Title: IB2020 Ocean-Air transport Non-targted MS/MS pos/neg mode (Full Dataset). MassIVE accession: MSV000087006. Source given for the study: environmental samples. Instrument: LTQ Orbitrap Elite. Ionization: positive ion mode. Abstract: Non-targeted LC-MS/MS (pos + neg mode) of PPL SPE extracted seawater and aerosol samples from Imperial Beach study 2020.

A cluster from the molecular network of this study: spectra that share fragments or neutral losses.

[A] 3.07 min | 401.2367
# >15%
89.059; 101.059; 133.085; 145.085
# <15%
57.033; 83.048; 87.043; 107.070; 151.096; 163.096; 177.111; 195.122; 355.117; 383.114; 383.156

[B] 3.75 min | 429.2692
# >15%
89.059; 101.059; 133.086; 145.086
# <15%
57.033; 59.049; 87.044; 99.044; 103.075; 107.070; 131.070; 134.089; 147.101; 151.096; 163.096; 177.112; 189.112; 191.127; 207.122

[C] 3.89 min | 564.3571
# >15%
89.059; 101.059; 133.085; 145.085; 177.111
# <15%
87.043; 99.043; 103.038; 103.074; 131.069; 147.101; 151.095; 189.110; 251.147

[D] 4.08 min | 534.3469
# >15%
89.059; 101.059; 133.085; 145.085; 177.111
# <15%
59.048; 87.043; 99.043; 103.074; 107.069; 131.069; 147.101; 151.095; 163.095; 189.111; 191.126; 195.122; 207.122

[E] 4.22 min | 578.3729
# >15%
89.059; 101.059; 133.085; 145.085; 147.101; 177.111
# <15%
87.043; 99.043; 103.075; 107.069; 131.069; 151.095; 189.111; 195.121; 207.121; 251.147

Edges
D to C: +30.010, +CH2O
C to E: +14.016, +CH2
B to C: +135.088, +C5H13NO3
A to C: +163.120, +C7H17NO3

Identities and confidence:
C: dodecaethylene glycol, OCCOCCOCCOCCOCCOCCOCCOCCOCCOCCOCCOCCO or a close isomer (C24H50O13, [M+NH4]+). Class: Organooxygen compounds.
D: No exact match. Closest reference: undecaethylene glycol, OCCOCCOCCOCCOCCOCCOCCOCCOCCOCCOCCO ([M+NH4]+ 520.3328), shifted by +14.0157 (+CH2). (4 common, 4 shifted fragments) Ion C23H52NO12+, neutral C23H48O12. The link is tentative.
E: Main product ions: 145.085 C7H13O3+, 133.085 C6H13O3+, 89.059 C4H9O2+. Ion C25H56NO13+, likely [M+NH4]+ of C25H52O13; structure open. (p = 0.95)
B: Ion C19H41O10+, likely [M+H]+ of C19H40O10; structure open.
A: Fragments: 133.085 C6H13O3+, 89.059 C4H9O2+. Ion C17H37O10+, likely [M+H]+ of C17H36O10; structure open. (p = 0.97)
